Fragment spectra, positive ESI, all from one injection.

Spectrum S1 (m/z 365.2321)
strong (>30%): 311.1998 [C21H27O2+] 365.2325 [precursor]
medium (5-30%): 81.0699 [C6H9+] 239.1792 [C18H23+] 257.1894 [C18H25O+] 265.1950 [C20H25+] 293.1898 [C21H25O+] 312.2030 329.2103 [C21H29O3+] 347.2214 [C21H31O4+]
C21H33O5+; most likely C21H32O5 as [M+H]+. No structure assigned. (p = 0.86). Retention time: 3.1 min.
Structure candidates for C21H32O5 [M+H]+, most likely first: 3a,11b,21-Trihydroxy-20-oxo-5b-pregnan-18-al, CC12CCC(O)CC1CCC1C2C(O)CC2(C=O)C(C(=O)CO)CCC12 27% | Tetrahydrocortisone, CC12CCC(O)CC1CCC1C2C(=O)CC2(C)C1CCC2(O)C(=O)CO 16% | Tetrahydroaldosterone, CC12CCC(O)CC1CCC1C2C2CC3(C(O)O2)C(C(=O)CO)CCC13 5% | something else 52%

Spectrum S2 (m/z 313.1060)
strong (>30%): 253.0852 [C16H13O3+] 267.1007 [C17H15O3+] 295.0954 [C18H15O4+] 313.1059 [precursor]
medium (5-30%): 221.0959 [C16H13O+] 225.0906 [C15H13O2+] 249.0903 [C17H13O2+] 254.0887 277.0850 [C18H13O3+] 296.0988
C18H17O5+; most likely C18H16O5 as [M+H]+. No structure assigned. (p = 0.90). Retention time: 3.4 min.

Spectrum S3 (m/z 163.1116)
strong (>30%): 135.1166 [C10H15+] 163.1116 [precursor]
medium (5-30%): 79.0543 [C6H7+] 81.0698 [C6H9+] 93.0698 [C7H9+] 107.0854 [C8H11+] 117.0698 [C9H9+] 119.0854 [C9H11+] 139.9820 145.1010 [C11H13+]
Composition C11H15O+; not identified further. (p = 1.00). Retention time: 2.7 min.

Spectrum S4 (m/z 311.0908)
strong (>30%): 247.0748 [C17H11O2+] 311.0903 [precursor]
medium (5-30%): 107.0489 [C7H7O+] 211.0751 [C14H11O2+] 219.0799 [C16H11O+] 237.0904 [C16H13O2+] 248.0773 265.0855 [C17H13O3+]
weak (<5%): 210.0677 221.0962
C18H15O5+; most likely C18H14O5 as [M+H]+. No structure assigned. (p = 0.97). Retention time: 3.2 min.

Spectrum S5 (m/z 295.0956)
strong (>30%): 267.1008 [C17H15O3+] 295.0955 [precursor]
medium (5-30%): 221.0958 [C16H13O+] 225.0906 [C15H13O2+] 249.0905 [C17H13O2+] 253.0854 [C16H13O3+] 277.0849 [C18H13O3+]
weak (<5%): 207.0803 [C15H11O+] 239.1057 [C16H15O2+] 268.1043
Composition C18H15O4+; not identified further. (p = 1.00). Retention time: 3.4 min.

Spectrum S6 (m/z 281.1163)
strong (>30%): 133.0645 [C9H9O+]
medium (5-30%): 149.0592 [C9H9O2+] 245.0952 [C18H13O+] 263.1059 [C18H15O2+] 281.1165 [precursor]
weak (<5%): 105.0698 [C8H9+] 107.0484 [C7H7O+] 136.0760 205.7946 206.9530
Composition C18H17O3+; not identified further. Class: Furanoid lignans. (p = 0.98). Retention time: 3.6 min.
Structure candidates for C18H18O4 [M+H-H2O]+, most likely first: Enterolactone, O=C1OCC(Cc2cccc(O)c2)C1Cc1cccc(O)c1 30% | something else 70%

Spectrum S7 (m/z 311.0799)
strong (>30%): 108.0441 [C6H6NO+] 156.0110 [C6H6NO2S+] 156.0765 [C6H10N3O2+] 311.0798 [precursor]
medium (5-30%): 68.0497 92.0493 [C6H6N+] 155.0685 218.0228 [C6H8N3O4S+] 245.1028 [C12H13N4O2+]
weak (<5%): 154.0607 [C6H8N3O2+]
Neutral formula C12H14N4O4S ([M+H]+); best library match Sulfadimethoxine, SMILES COc1cc(NS(=O)(=O)c2ccc(N)cc2)nc(OC)n1. Alternative with the same formula: Sulfadoxine (COc1ncnc(NS(=O)(=O)c2ccc(N)cc2)c1OC). Retention time: 3.6 min.

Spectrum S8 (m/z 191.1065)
strong (>30%): 131.0853 [C10H11+] 145.1011 [C11H13+] 149.0960 [C10H13O+] 163.1116 [C11H15O+] 191.1062 [precursor]
medium (5-30%): 67.0545 [C5H7+] 79.0544 [C6H7+] 93.0699 [C7H9+] 135.1167 [C10H15+] 173.0953 [C12H13O+]
Composition C12H15O2+; not identified further. (p = 1.00). Retention time: 2.7 min.

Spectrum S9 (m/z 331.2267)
strong (>30%): 85.0647 [C5H9O+] 95.0853 [C7H11+] 271.2051 [C19H27O+] 313.2156 [C21H29O2+] 331.2249 [precursor]
medium (5-30%): 93.0701 [C7H9+] 133.1012 [C10H13+] 173.1324 [C13H17+] 189.1264 [C13H17O+] 197.1322 [C15H17+]
Composition C21H31O3+; not identified further. (p = 0.99). Retention time: 3.5 min.

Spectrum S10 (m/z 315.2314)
strong (>30%): 251.1790 [C19H23+] 297.2204 [C21H29O+] 315.2310 [precursor]
medium (5-30%): 85.0647 [C5H9O+] 145.1008 [C11H13+] 159.1167 [C12H15+] 163.1120 [C11H15O+] 223.1484 269.1892 [C19H25O+] 279.2097 [C21H27+]
Composition C21H31O2+; not identified further. Class: Steroids and steroid derivatives. (p = 1.00). Retention time: 3.3 min.

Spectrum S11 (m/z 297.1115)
strong (>30%): 133.0645 [C9H9O+]
medium (5-30%): 165.0547 [C9H9O3+] 232.9274 279.1009 [C18H15O3+] 297.1113 [precursor]
weak (<5%): 84.9599 105.0700 107.0488 149.0596 [C9H9O2+] 250.9376
Composition C18H17O4+; not identified further. (p = 1.00). Retention time: 3.6 min.

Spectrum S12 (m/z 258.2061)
strong (>30%): 240.1955 [C14H26NO2+] 258.2059 [precursor]
medium (5-30%): 222.1851 [C14H24NO+]
weak (<5%): 70.0653 [C4H8N+] 81.0700 95.0855 [C7H11+] 241.1990
C14H28NO3+; most likely C14H27NO3 as [M+H]+. No structure assigned. (p = 0.95). Retention time: 2.7 min.
Structure candidates for C14H27NO3 [M+H]+, most likely first: CC1NC(CCCCCCCC(=O)O)CCC1O 21% | something else 79%

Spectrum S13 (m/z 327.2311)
strong (>30%): 253.1945 [C19H25+] 327.2307 [precursor]
medium (5-30%): 81.0703 [C6H9+] 93.0699 [C7H9+] 107.0856 [C8H11+] 121.1014 [C9H13+] 145.1013 [C11H13+] 148.0739 199.1483 [C15H19+] 202.0842
Composition C22H31O2+; not identified further. (p = 1.00). Retention time: 3.3 min.

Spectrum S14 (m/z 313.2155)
strong (>30%): 85.0648 [C5H9O+] 285.1839 [C19H25O2+] 313.2152 [precursor]
medium (5-30%): 107.0855 [C8H11+] 119.0853 [C9H11+] 133.1005 [C10H13+] 225.1625 [C17H21+] 231.1370 [C15H19O2+] 295.0966 295.2053 [C21H27O+]
Composition C21H29O2+; not identified further. (p = 1.00). Retention time: 3.5 min.

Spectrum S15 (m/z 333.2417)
strong (>30%): 85.0647 [C5H9O+] 279.2098 [C21H27+] 297.2202 [C21H29O+] 315.2313 [C21H31O2+] 333.2415 [precursor]
medium (5-30%): 109.1008 [C8H13+] 135.1165 [C10H15+] 159.1167 [C12H15+] 215.1428 [C15H19O+] 223.1476
[M+H]+ of C21H32O3. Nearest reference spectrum Alfaxalone, CC(=O)C1CCC2C3CCC4CC(O)CCC4(C)C3C(=O)CC12C; the fit is partial, so an isomer is as likely. Retention time: 3.3 min.

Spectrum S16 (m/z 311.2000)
strong (>30%): 85.0647 [C5H9O+] 311.2011 [precursor]
medium (5-30%): 183.1168 [C14H15+] 195.1165 [C15H15+] 209.1321 [C16H17+] 223.1485 [C17H19+] 241.1593 251.1793 [C19H23+] 269.1897 [C19H25O+] 293.1904 [C21H25O+]
Composition C21H27O2+; not identified further. (p = 0.99). Retention time: 2.6 min.
Structure candidates, most likely first: CC(=O)C1CC=C2C3=C(CCC21C)C1(C)CCC(=O)C=C1CC3 as [M+H]+ 26% | CC(=O)C1CCC2C3C=CC4=CC(=O)CCC4(C)C3C(O)CC12C as [M+H-H2O]+ 9% | 12ss-Hydroxy-pregna-4,6-dien-3,20-dion, CC(=O)C1CCC2C3C=CC4=CC(=O)CCC4(C)C3CC(O)C12C as [M+H-H2O]+ 8% | something else 57%

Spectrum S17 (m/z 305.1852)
strong (>30%): 180.1016 [C10H14NO2+]
medium (5-30%): 138.0910 [C8H12NO+] 166.0863 [C9H12NO2+] 245.1646 [C15H21N2O+]
weak (<5%): 95.0853 [C7H11+] 108.0806 [C7H10N+] 120.0805 124.0753 [C7H10NO+] 181.1046 305.1823 [precursor]
Composition C17H25N2O3+; not identified further. (p = 0.98). Retention time: 3.3 min.

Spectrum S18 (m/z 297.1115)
strong (>30%): 123.0439 [C7H7O2+] 187.0751 [C12H11O2+] 279.1008 [C18H15O3+] 297.1115 [precursor]
medium (5-30%): 139.1114 145.0642 [C10H9O+] 149.0600 [C9H9O2+] 161.0593 [C10H9O2+] 232.9286 251.1079
Composition C18H17O4+; not identified further. (p = 1.00). Retention time: 2.7 min.

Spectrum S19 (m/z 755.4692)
strong (>30%): 389.2291 [C21H34NaO5+]
medium (5-30%): 371.2186 [C21H32NaO4+] 390.2323
Composition C42H68NaO10+; not identified further. (p = 0.95). Retention time: 3.3 min.

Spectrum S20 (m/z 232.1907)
strong (>30%): 112.0754 [C6H10NO+] 232.1899 [precursor]
medium (5-30%): 55.0546 [C4H7+] 74.0606 [C3H8NO+] 84.0807 [C5H10N+] 101.0593 [C5H9O2+] 114.1275 [C7H16N+] 196.1699 [C12H22NO+] 206.1877 214.1804 [C12H24NO2+]
C12H26NO3+; most likely C12H25NO3 as [M+H]+. No structure assigned. (p = 0.96). Retention time: 2.7 min.

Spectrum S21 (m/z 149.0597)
strong (>30%): 149.0597 [precursor]
medium (5-30%): 93.0697 [C7H9+] 103.0542 [C8H7+] 107.9505 121.0649 [C8H9O+] 130.9663
weak (<5%): 81.0701 89.9398 106.0646 107.0488 [C7H7O+]
Composition C9H9O2+; not identified further. (p = 1.00). Retention time: 3.1 min.

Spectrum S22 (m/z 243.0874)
strong (>30%): 243.0870 [precursor]
medium (5-30%): 172.0865 [C10H10N3+] 216.0764 [C11H10N3O2+]
weak (<5%): 170.0707 174.1011 185.9411 190.0974 198.0658 [C11H8N3O+] 200.0814 [C11H10N3O+] 217.0793
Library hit: lumichrome; C12H10N4O2; [M+H]+; Cc1cc2nc3nc(O)nc(O)c3nc2cc1C. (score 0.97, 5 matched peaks). Retention time: 3.2 min.

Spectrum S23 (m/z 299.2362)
strong (>30%): 281.2255 [C21H29+] 299.2350 [precursor]
medium (5-30%): 95.0854 [C7H11+] 103.9446 121.1009 [C9H13+] 130.0649 133.1004 [C10H13+] 147.1174 [C11H15+] 267.3042 290.9224
Composition C21H31O+; not identified further. (p = 0.95). Retention time: 3.4 min.
Structure candidates for C21H30O [M+H]+, most likely first: CC(=O)C1CCC2C3CC=C4C=CCCC4(C)C3CCC12C 17% | CC(=O)C1CCC2C3C=CC4=CCCCC4(C)C3CCC12C 6% | something else 77%

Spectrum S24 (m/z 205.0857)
strong (>30%): 145.0647 [C10H9O+]
medium (5-30%): 159.0801 [C11H11O+] 187.0757 [C12H11O2+] 187.1480 205.0860 [precursor]
weak (<5%): 71.9998 93.0700 113.9637 131.1331 166.9073
Composition C12H13O3+; not identified further. (p = 1.00). Retention time: 3.3 min.

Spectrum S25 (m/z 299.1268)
strong (>30%): 107.0489 [C7H7O+] 133.0647 [C9H9O+] 187.0746 [C12H11O2+] 263.1060 [C18H15O2+] 281.1164 [C18H17O3+]
medium (5-30%): 145.0645 [C10H9O+] 161.0593 [C10H9O2+] 239.1069 [C16H15O2+] 253.0839 271.0953
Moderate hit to Enterolactone, O=C1OCC(Cc2cccc(O)c2)C1Cc1cccc(O)c1; C18H18O4 as [M+H]+. The formula is firmer than the structure. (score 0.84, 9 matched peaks). Retention time: 3.3 min.

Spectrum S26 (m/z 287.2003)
strong (>30%): 227.1793 [C17H23+] 287.2000 [precursor]
medium (5-30%): 93.0695 [C7H9+] 95.0856 [C7H11+] 131.0853 [C10H11+] 133.1008 [C10H13+] 135.1166 [C10H15+] 145.1013 [C11H13+] 223.0280 269.1888 [C19H25O+]
Composition C19H27O2+; not identified further. (p = 0.99). Retention time: 2.6 min.

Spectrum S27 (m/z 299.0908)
strong (>30%): 253.0851 [C16H13O3+] 257.0797 [C15H13O4+] 299.0908 [precursor]
medium (5-30%): 118.1561 225.0908 [C15H13O2+] 271.0950 281.0793
weak (<5%): 53.0595
C17H15O5+; most likely C17H14O5 as [M+H]+. No structure assigned. (p = 0.92). Retention time: 3.2 min.
Structure candidates for C17H14O5 [M+H]+, most likely first: Trichoflectin, CC=CC1=CC2=CC(=O)C3(C)OC(=O)C(C(C)=O)=C3C2=CO1 18% | 7-hydroxy-3-(4-methoxyphenyl)-7-methylisochromene-6,8-dione, COc1ccc(C2=CC3=CC(=O)C(C)(O)C(=O)C3=CO2)cc1 3% | something else 79%

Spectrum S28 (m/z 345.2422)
strong (>30%): 253.1951 [C19H25+] 327.2307 [C22H31O2+]
medium (5-30%): 85.0647 [C5H9O+] 107.0854 [C8H11+] 161.1326 [C12H17+] 251.1796 [C19H23+] 271.2050 [C19H27O+] 309.2202 [C22H29O+] 328.2356 345.2423 [precursor]
Composition C22H33O3+; not identified further. Class: Steroids and steroid derivatives. (p = 0.99). Retention time: 3.3 min.

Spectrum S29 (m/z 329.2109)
strong (>30%): 329.2104 [precursor]
medium (5-30%): 85.0648 [C5H9O+] 209.1327 [C16H17+] 251.1796 [C19H23+] 269.1899 [C19H25O+] 281.1897 [C20H25O+] 287.1999 [C19H27O2+] 293.1892 [C21H25O+] 311.2000 [C21H27O2+]
weak (<5%): 157.1012 [C12H13+]
Composition C21H29O3+; not identified further. (p = 1.00). Retention time: 2.8 min.

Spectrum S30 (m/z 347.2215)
strong (>30%): 347.2210 [precursor]
medium (5-30%): 123.0800 [C8H11O+] 145.1008 [C11H13+] 187.1115 [C13H15O+] 255.1744 [C18H23O+] 293.1894 [C21H25O+] 299.1992 [C20H27O2+] 311.2008 [C21H27O2+]
weak (<5%): 281.1879 283.2046 [C20H27O+]
Composition C21H31O4+; not identified further. (p = 0.99). Retention time: 3.5 min.

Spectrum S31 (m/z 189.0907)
strong (>30%): 161.0595 [C10H9O2+] 189.0905 [precursor]
medium (5-30%): 123.0438 [C7H7O2+] 147.0437 [C9H7O2+]
weak (<5%): 63.0546 105.0699 [C8H9+] 148.0507 149.0232 162.0547
Composition C12H13O2+; not identified further. (p = 0.99). Retention time: 3.3 min.

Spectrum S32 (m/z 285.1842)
strong (>30%): 225.1636 [C17H21+] 285.1845 [precursor]
medium (5-30%): 81.0700 [C6H9+] 107.0853 [C8H11+] 159.0801 [C11H11O+] 169.1011 [C13H13+] 173.0959 [C12H13O+] 183.1163 [C14H15+] 197.1313 [C15H17+] 239.1784 [C18H23+]
Composition C19H25O2+; not identified further. (p = 1.00). Retention time: 3.6 min.

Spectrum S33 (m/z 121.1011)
strong (>30%): 67.0545 [C5H7+] 79.0543 [C6H7+] 93.0698 [C7H9+] 121.1010 [precursor]
medium (5-30%): 91.0541 [C7H7+]
weak (<5%): 55.0546 [C4H7+] 94.0729 97.0074 103.0539 105.0696 [C8H9+]
Composition C9H13+; not identified further. (p = 1.00). Retention time: 2.7 min.

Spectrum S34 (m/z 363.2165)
strong (>30%): 85.0648 [C5H9O+] 145.1009 [C11H13+] 199.1478 [C15H19+] 201.1635 [C15H21+] 281.1892 [C20H25O+] 299.1992 [C20H27O2+] 317.2107 [C20H29O3+] 327.1947 [C21H27O3+] 345.2056 [C21H29O4+] 363.2159 [precursor]
C21H31O5+; most likely C21H30O5 as [M+H]+. No structure assigned. (p = 0.91). Retention time: 2.9 min.
Structure candidates for C21H30O5 [M+H]+, most likely first: 5beta-Dihydroaldosterone, CC12CCC(=O)CC1CCC1C2C(O)CC2(C=O)C(C(=O)CO)CCC12 10% | CC(=O)C1CCC2C3CCC4CC(=O)CCC4(C)C3C(O)CC12C(=O)O 5% | something else 85%

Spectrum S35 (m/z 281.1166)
strong (>30%): 107.0489 [C7H7O+] 187.0749 [C12H11O2+] 263.1059 [C18H15O2+] 281.1164 [precursor]
medium (5-30%): 133.0645 [C9H9O+] 145.0643 [C10H9O+] 161.0594 [C10H9O2+] 239.1069 [C16H15O2+]
weak (<5%): 159.0802 [C11H11O+] 235.1113 [C17H15O+]
Composition C18H17O3+; not identified further. (p = 1.00). Retention time: 3.2 min.

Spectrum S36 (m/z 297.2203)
strong (>30%): 85.0647 [C5H9O+] 279.2095 [C21H27+] 297.2205 [precursor]
medium (5-30%): 95.0854 [C7H11+] 157.1009 [C12H13+] 159.1163 [C12H15+] 197.1314 [C15H17+] 215.1427 [C15H19O+] 223.1482 [C17H19+] 280.2125
Composition C21H29O+; not identified further. (p = 0.96). Retention time: 3.6 min.

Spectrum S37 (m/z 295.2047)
strong (>30%): 295.2044 [precursor]
medium (5-30%): 85.0649 [C5H9O+] 95.0854 [C7H11+] 157.1010 [C12H13+] 171.1172 [C13H15+] 183.1164 [C14H15+] 211.1478 [C16H19+] 237.1638 [C18H21+] 239.1427 [C17H19O+] 277.1939 [C21H25+]
Composition C21H27O+; not identified further. Class: Steroids and steroid derivatives. (p = 0.99). Retention time: 3.6 min.

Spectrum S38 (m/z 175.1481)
strong (>30%): 119.0852 [C9H11+] 133.1009 [C10H13+] 175.1478 [precursor]
medium (5-30%): 91.0543 [C7H7+] 105.0703 [C8H9+] 117.0702 [C9H9+] 134.0603 147.1170 [C11H15+] 151.9390
weak (<5%): 97.9084
Composition C13H19+; not identified further. (p = 1.00). Retention time: 2.7 min.
Structure candidates for C13H20O [M+H-H2O]+, most likely first: 2,5,5-trimethyl-1,3,6,7-tetrahydronaphthalen-2-ol, CC1(O)CC=C2C(=CCCC2(C)C)C1 12% | CC1=CC2=CC(O)CC(C)(C)C2CC1 (in silico) 3% | something else 85%

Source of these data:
Sample origin: Rattus norvegicus
MS platform: Q Exactive
Study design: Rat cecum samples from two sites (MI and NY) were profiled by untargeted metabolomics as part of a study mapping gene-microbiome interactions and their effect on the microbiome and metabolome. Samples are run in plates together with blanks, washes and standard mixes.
Sample metadata: method: C18 reverse phase, positive mode, Q Exactive; material: cecum; extract: 50% MeOH; setting: site NY
Data set: CMI - SEED - Cecum Metabolomics
Keywords: rat, cecum, SEED, CMI
MassIVE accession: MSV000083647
